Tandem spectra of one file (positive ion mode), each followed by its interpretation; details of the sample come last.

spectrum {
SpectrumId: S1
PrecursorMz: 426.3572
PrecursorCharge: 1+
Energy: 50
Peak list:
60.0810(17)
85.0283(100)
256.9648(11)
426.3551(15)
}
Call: Ion formula C25H48NO4+; adduct and structure open. Likely class: Fatty Acyls. RT = 1.1 min.
Peak assignments: 426.3551 = C25H48NO4+ (precursor); 85.0283 = C4H5O2+; 60.0810 = C3H10N+

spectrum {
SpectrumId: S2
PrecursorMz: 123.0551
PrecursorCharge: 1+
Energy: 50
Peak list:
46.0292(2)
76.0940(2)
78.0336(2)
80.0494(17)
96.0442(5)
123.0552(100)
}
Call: Ion C6H7N2O+, likely [M+H]+ of C6H6N2O; structure open. RT = 1.2 min.
Chance of each structure for C6H6N2O [M+H]+: Nicotinamide, NC(=O)c1cccnc1 49%; Isonicotinamide, NC(=O)c1ccncc1 12%; something else 39%
Peak assignments: 123.0552 = C6H7N2O+ (precursor); 96.0442 = C5H6NO+ (HCN lost); 80.0494 = C5H6N+ (HNCO lost); 78.0336 = C5H4N+ (CH3NO lost); 46.0292 = CH4NO+ (C5H3N lost)

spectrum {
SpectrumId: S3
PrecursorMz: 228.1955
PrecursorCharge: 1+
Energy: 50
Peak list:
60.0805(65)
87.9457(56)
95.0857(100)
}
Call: Ion formula C13H26NO2+; adduct and structure open. RT = 1.3 min.
Peak assignments: 95.0857 = C7H11+ (C6H15NO2 lost); 60.0805 = C3H10N+ (C10H16O2 lost)

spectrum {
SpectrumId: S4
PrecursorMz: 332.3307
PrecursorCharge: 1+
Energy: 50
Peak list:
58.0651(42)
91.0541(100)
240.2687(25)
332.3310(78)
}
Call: [M]+ of C23H42N: Benzyl-dimethyl-tetradecylammonium, CCCCCCCCCCCCCC[N+](C)(C)Cc1ccccc1, or an isomer much like it. Likely class: Benzene and substituted derivatives. RT = 1.1 min.
Chance of each structure for C23H42N [M]+: Benzyl-dimethyl-tetradecylammonium, CCCCCCCCCCCCCC[N+](C)(C)Cc1ccccc1 97%; something else 3%
Peak assignments: 332.3310 = C23H42N+ (precursor); 240.2687 = C16H34N+ (C7H8 lost); 91.0541 = C7H7+; 58.0651 = C3H8N+

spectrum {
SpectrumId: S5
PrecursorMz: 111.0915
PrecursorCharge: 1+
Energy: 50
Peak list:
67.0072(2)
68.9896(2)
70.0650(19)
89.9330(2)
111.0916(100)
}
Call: Ion formula C6H11N2+; adduct and structure open. RT = 1.1 min.
Peak assignments: 111.0916 = C6H11N2+ (precursor); 70.0650 = C4H8N+ (C2H3N lost)

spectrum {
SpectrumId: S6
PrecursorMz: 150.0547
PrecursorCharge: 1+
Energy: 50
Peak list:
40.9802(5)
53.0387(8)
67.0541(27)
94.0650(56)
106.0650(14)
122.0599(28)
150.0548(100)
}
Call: Ion formula C8H8NO2+; adduct and structure open. Likely class: Pyridines and derivatives. RT = 1.1 min.
Peak assignments: 150.0548 = C8H8NO2+ (precursor); 122.0599 = C7H8NO+ (CO lost); 106.0650 = C7H8N+ (CO2 lost); 94.0650 = C6H8N+ (C2O2 lost); 67.0541 = C5H7+ (C3HNO2 lost); 53.0387 = C4H5+ (C4H3NO2 lost)

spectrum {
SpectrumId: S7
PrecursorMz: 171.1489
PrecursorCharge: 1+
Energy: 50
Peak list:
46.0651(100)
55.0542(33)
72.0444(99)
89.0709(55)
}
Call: Ion C9H19N2O+, likely [M+H]+ of C9H18N2O; structure open. Likely class: Organic carbonic acids and derivatives. RT = 1.2 min.
Chance of each structure for C9H18N2O [M+H]+: 3-Cyclohexyl-1,1-dimethylurea, CN(C)C(=O)NC1CCCCC1 19%; something else 81%
Peak assignments: 89.0709 = C3H9N2O+ (C6H10 lost); 72.0444 = C3H6NO+ (C6H13N lost); 55.0542 = C4H7+ (C5H12N2O lost); 46.0651 = C2H8N+ (C7H11NO lost)

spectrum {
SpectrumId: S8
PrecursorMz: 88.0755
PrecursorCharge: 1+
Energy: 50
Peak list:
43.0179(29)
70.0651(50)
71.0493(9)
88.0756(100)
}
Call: Ion C4H10NO+, likely [M+H]+ of C4H9NO; structure open. RT = 1.3 min.
Chance of each structure for C4H9NO [M+H]+: 3-aminobutan-2-one, CC(=O)C(C)N 23%; 4-iminobutan-2-ol, CC(O)CC=N 3%; something else 74%
Peak assignments: 88.0756 = C4H10NO+ (precursor); 71.0493 = C4H7O+ (NH3 lost); 70.0651 = C4H8N+ (H2O lost); 43.0179 = C2H3O+ (C2H7N lost)

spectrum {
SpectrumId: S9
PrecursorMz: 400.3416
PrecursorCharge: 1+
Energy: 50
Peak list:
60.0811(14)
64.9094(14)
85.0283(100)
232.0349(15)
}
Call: Ion formula C23H46NO4+; adduct and structure open. Likely class: Fatty Acyls. RT = 1.1 min.
Peak assignments: 85.0283 = C4H5O2+; 60.0811 = C3H10N+

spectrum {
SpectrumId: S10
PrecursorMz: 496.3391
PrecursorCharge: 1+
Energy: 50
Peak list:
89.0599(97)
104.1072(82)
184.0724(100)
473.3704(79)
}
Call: Ion formula C24H51NO7P+; adduct and structure open. Likely class: Glycerophospholipids. RT = 1.1 min.
Peak assignments: 184.0724 = C5H15NO4P+; 104.1072 = C5H14NO+

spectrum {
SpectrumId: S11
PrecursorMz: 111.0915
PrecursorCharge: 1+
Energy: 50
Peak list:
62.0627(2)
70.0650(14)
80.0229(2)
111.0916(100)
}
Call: Ion formula C6H11N2+; adduct and structure open. RT = 1.4 min.
Peak assignments: 111.0916 = C6H11N2+ (precursor); 70.0650 = C4H8N+ (C2H3N lost)

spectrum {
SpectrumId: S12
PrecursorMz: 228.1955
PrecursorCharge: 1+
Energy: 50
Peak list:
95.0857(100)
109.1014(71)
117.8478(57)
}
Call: Ion formula C13H26NO2+; adduct and structure open. RT = 1.1 min.
Peak assignments: 109.1014 = C8H13+ (C5H13NO2 lost); 95.0857 = C7H11+ (C6H15NO2 lost)

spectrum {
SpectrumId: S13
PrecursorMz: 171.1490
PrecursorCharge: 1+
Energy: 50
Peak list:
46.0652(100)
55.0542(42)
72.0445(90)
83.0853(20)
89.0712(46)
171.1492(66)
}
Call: C9H18N2O, seen as [M+H]+; assigned to 3-Cyclohexyl-1,1-dimethylurea, CN(C)C(=O)NC1CCCCC1. Likely class: Organic carbonic acids and derivatives. RT = 1.4 min.
Chance of each structure for C9H18N2O [M+H]+: 3-Cyclohexyl-1,1-dimethylurea, CN(C)C(=O)NC1CCCCC1 92%; something else 8%
Peak assignments: 171.1492 = C9H19N2O+ (precursor); 89.0712 = C3H9N2O+ (C6H10 lost); 83.0853 = C6H11+ from *C1CCCCC1; 72.0445 = C3H6NO+ (C6H13N lost); 55.0542 = C4H7+ (C5H12N2O lost); 46.0652 = C2H8N+ (C7H11NO lost)

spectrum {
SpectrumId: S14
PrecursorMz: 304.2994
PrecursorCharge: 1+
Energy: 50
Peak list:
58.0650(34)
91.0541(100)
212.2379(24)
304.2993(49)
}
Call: [M]+ of C21H38N: Benzododecinium, CCCCCCCCCCCC[N+](C)(C)Cc1ccccc1, or an isomer much like it. Likely class: Benzene and substituted derivatives. RT = 1.1 min.
Chance of each structure for C21H38N [M]+: Benzododecinium, CCCCCCCCCCCC[N+](C)(C)Cc1ccccc1 97%; something else 3%
Peak assignments: 304.2993 = C21H38N+ (precursor); 212.2379 = C14H30N+ (C7H8 lost); 91.0541 = C7H7+; 58.0650 = C3H8N+

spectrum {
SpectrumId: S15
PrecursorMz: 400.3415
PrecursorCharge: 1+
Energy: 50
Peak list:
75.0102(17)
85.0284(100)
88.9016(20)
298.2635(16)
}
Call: Ion formula C23H46NO4+; adduct and structure open. Likely class: Fatty Acyls. RT = 1.2 min.
Peak assignments: 85.0284 = C4H5O2+

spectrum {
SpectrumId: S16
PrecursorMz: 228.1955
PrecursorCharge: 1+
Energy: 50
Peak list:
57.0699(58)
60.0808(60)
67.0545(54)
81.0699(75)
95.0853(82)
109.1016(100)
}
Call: Ion formula C13H26NO2+; adduct and structure open. RT = 1.3 min.
Peak assignments: 109.1016 = C8H13+ (C5H13NO2 lost); 95.0853 = C7H11+ (C6H15NO2 lost); 81.0699 = C6H9+ (C7H17NO2 lost); 67.0545 = C5H7+ (C8H19NO2 lost); 60.0808 = C3H10N+ (C10H16O2 lost); 57.0699 = C4H9+ (C9H17NO2 lost)

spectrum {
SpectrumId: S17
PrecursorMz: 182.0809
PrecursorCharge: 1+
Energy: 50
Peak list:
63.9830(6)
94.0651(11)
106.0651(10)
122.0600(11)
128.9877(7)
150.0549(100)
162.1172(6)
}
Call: Ion C9H12NO3+, likely [M+H]+ of C9H11NO3; structure open. RT = 1.1 min.
Chance of each structure for C9H11NO3 [M+H]+: 3-hydroxy-5-(methoxymethyl)-2-methylpyridine-4-carbaldehyde, COCc1cnc(C)c(O)c1C=O 13%; 1-methoxy-6-methyl-1,3-dihydrofuro[3,4-c]pyridin-7-ol, COC1OCc2cnc(C)c(O)c21 7%; something else 80%
Peak assignments: 150.0549 = C8H8NO2+ (CH4O lost); 122.0600 = C7H8NO+ (C2H4O2 lost); 106.0651 = C7H8N+ (C2H4O3 lost); 94.0651 = C6H8N+ (C3H4O3 lost)

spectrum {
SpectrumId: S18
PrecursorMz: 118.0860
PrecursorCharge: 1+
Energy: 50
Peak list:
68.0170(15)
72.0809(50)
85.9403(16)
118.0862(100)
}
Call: Ion formula C5H12NO2+; adduct and structure open. Likely class: Carboxylic acids and derivatives. RT = 1.4 min.
Peak assignments: 118.0862 = C5H12NO2+ (precursor); 72.0809 = C4H10N+ (CH2O2 lost)

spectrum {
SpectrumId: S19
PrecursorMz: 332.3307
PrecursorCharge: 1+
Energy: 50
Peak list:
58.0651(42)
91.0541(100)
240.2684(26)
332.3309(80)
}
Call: [M]+ of C23H42N: Benzyl-dimethyl-tetradecylammonium, CCCCCCCCCCCCCC[N+](C)(C)Cc1ccccc1, or an isomer much like it. Likely class: Benzene and substituted derivatives. RT = 1.3 min.
Chance of each structure for C23H42N [M]+: Benzyl-dimethyl-tetradecylammonium, CCCCCCCCCCCCCC[N+](C)(C)Cc1ccccc1 97%; something else 3%
Peak assignments: 332.3309 = C23H42N+ (precursor); 240.2684 = C16H34N+ (C7H8 lost); 91.0541 = C7H7+; 58.0651 = C3H8N+

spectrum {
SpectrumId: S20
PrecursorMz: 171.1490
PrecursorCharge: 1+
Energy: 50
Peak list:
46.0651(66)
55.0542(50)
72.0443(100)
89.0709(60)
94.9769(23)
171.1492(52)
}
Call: C9H18N2O, seen as [M+H]+; assigned to 3-Cyclohexyl-1,1-dimethylurea, CN(C)C(=O)NC1CCCCC1. Likely class: Organic carbonic acids and derivatives. RT = 1.2 min.
Chance of each structure for C9H18N2O [M+H]+: 3-Cyclohexyl-1,1-dimethylurea, CN(C)C(=O)NC1CCCCC1 91%; something else 9%
Peak assignments: 171.1492 = C9H19N2O+ (precursor); 89.0709 = C3H9N2O+ (C6H10 lost); 72.0443 = C3H6NO+ (C6H13N lost); 55.0542 = C4H7+ (C5H12N2O lost); 46.0651 = C2H8N+ (C7H11NO lost)

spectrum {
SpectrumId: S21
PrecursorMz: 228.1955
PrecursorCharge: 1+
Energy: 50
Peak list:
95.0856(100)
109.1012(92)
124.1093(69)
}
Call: Ion formula C13H26NO2+; adduct and structure open. RT = 1.2 min.
Peak assignments: 109.1012 = C8H13+ (C5H13NO2 lost); 95.0856 = C7H11+ (C6H15NO2 lost)

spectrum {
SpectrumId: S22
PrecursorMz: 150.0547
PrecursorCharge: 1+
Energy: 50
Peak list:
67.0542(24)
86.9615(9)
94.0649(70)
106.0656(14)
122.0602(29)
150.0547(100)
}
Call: Ion formula C8H8NO2+; adduct and structure open. RT = 1.4 min.
Chance of each structure for C8H9NO3 [M+H-H2O]+: Pyridoxal, Cc1ncc(CO)c(C=O)c1O 13%; something else 87%
Peak assignments: 150.0547 = C8H8NO2+ (precursor); 122.0602 = C7H8NO+ (CO lost); 106.0656 = C7H8N+ (CO2 lost); 94.0649 = C6H8N+ (C2O2 lost); 67.0542 = C5H7+ (C3HNO2 lost)

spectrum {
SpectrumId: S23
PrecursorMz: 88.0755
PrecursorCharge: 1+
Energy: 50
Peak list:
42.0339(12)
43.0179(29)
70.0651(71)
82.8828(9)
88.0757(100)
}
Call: Ion C4H10NO+, likely [M+H]+ of C4H9NO; structure open. RT = 1.4 min.
Chance of each structure for C4H9NO [M+H]+: Dimethylacetamide, CC(=O)N(C)C 15%; N-ethylacetamide, CCNC(C)=O 6%; 2-(1-Aziridinyl)ethanol, OCCN1CC1 4%; something else 75%
Peak assignments: 88.0757 = C4H10NO+ (precursor); 70.0651 = C4H8N+ (H2O lost); 43.0179 = C2H3O+ (C2H7N lost); 42.0339 = C2H4N+ (C2H6O lost)

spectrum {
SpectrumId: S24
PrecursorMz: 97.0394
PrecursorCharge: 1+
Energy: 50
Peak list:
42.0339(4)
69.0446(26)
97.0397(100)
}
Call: Ion C4H5N2O+, likely [M+H]+ of C4H4N2O; structure open. RT = 1.2 min.
Chance of each structure for C4H4N2O [M+H]+: 1H-imidazole-5-carbaldehyde, O=Cc1cnc[nH]1 49%; something else 51%
Peak assignments: 97.0397 = C4H5N2O+ (precursor); 69.0446 = C3H5N2+ (CO lost); 42.0339 = C2H4N+ (C2HNO lost)

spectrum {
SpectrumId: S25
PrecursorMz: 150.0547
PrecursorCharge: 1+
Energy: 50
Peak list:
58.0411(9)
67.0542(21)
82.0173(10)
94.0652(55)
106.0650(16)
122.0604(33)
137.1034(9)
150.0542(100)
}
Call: Ion formula C8H8NO2+; adduct and structure open. Likely class: Pyridines and derivatives. RT = 1.3 min.
Peak assignments: 150.0542 = C8H8NO2+ (precursor); 122.0604 = C7H8NO+ (CO lost); 106.0650 = C7H8N+ (CO2 lost); 94.0652 = C6H8N+ (C2O2 lost); 67.0542 = C5H7+ (C3HNO2 lost)

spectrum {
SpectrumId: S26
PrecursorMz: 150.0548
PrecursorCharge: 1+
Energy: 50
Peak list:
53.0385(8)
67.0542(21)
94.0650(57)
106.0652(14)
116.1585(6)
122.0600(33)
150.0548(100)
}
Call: [M+H-H2O]+, C8H9NO3, Cc1ncc(CO)c(C=O)c1O, Pyridoxal [level 2]. Class: Pyridines and derivatives. RT = 1.2 min.
Peak assignments: 150.0548 = C8H8NO2+ (precursor); 122.0600 = C7H8NO+ (CO lost); 106.0652 = C7H8N+ (CO2 lost); 94.0650 = C6H8N+ (C2O2 lost); 67.0542 = C5H7+ (C3HNO2 lost); 53.0385 = C4H5+ (C4H3NO2 lost)

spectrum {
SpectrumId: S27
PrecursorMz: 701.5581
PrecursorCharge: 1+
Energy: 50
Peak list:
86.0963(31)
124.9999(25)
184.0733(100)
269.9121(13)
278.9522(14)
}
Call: Fragments are those of a sphingomyelin. Mass fits SM 34:2;O2, C39H77N2O6P, as [M+H]+. RT = 1.1 min.
Peak assignments: 184.0733 = C5H15NO4P+; 124.9999 = C2H6O4P+; 86.0963 = C5H12N+

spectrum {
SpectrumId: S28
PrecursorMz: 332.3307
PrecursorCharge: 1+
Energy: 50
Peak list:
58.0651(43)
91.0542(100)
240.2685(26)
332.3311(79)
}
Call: [M]+ of C23H42N: Benzyl-dimethyl-tetradecylammonium, CCCCCCCCCCCCCC[N+](C)(C)Cc1ccccc1, or an isomer much like it. Likely class: Benzene and substituted derivatives. RT = 1.2 min.
Chance of each structure for C23H42N [M]+: Benzyl-dimethyl-tetradecylammonium, CCCCCCCCCCCCCC[N+](C)(C)Cc1ccccc1 97%; something else 3%
Peak assignments: 332.3311 = C23H42N+ (precursor); 240.2685 = C16H34N+ (C7H8 lost); 91.0542 = C7H7+; 58.0651 = C3H8N+

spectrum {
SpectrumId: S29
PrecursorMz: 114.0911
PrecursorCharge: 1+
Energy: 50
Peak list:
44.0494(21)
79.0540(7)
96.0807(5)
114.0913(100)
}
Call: Ion formula C6H12NO+; adduct and structure open. RT = 1.1 min.
Chance of each structure: Caprolactam, OC1=NCCCCC1 as [M+H]+ 25%; Aminocaproic acid, NCCCCCC(=O)O as [M+H-H2O]+ 4%; 2-iminohexan-3-one, CCCC(=O)C(C)=N as [M+H]+ 3%; something else 68%
Peak assignments: 114.0913 = C6H12NO+ (precursor); 96.0807 = C6H10N+ (H2O lost); 79.0540 = C6H7+ (H2O + NH3 lost); 44.0494 = C2H6N+ (C4H6O lost)

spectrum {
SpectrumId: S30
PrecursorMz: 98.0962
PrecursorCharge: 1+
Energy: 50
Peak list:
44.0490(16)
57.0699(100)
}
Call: Ion formula C6H12N+; adduct and structure open. RT = 1.2 min.
Peak assignments: 57.0699 = C4H9+ (C2H3N lost); 44.0490 = C2H6N+ (C4H6 lost)

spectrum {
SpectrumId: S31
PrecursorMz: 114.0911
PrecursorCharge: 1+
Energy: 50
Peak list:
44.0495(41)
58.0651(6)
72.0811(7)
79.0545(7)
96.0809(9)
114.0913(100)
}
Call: Ion formula C6H12NO+; adduct and structure open. RT = 1.2 min.
Peak assignments: 114.0913 = C6H12NO+ (precursor); 96.0809 = C6H10N+ (H2O lost); 79.0545 = C6H7+ (H2O + NH3 lost); 72.0811 = C4H10N+ (C2H2O lost); 58.0651 = C3H8N+ (C3H4O lost); 44.0495 = C2H6N+ (C4H6O lost)

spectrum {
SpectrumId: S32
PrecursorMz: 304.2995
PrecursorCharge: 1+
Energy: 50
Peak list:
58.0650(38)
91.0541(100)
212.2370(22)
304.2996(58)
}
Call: Ion formula C21H38N+; adduct and structure open. Likely class: Benzene and substituted derivatives. RT = 1.3 min.
Peak assignments: 304.2996 = C21H38N+ (precursor); 212.2370 = C14H30N+ (C7H8 lost); 91.0541 = C7H7+; 58.0650 = C3H8N+

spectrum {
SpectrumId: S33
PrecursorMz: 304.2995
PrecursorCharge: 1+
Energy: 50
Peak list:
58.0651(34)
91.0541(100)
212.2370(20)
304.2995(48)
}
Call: Ion formula C21H38N+; adduct and structure open. Likely class: Benzene and substituted derivatives. RT = 1.2 min.
Peak assignments: 304.2995 = C21H38N+ (precursor); 212.2370 = C14H30N+ (C7H8 lost); 91.0541 = C7H7+; 58.0651 = C3H8N+

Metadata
Mass spectrometer: Thermo Orbitrap Exploris 240
This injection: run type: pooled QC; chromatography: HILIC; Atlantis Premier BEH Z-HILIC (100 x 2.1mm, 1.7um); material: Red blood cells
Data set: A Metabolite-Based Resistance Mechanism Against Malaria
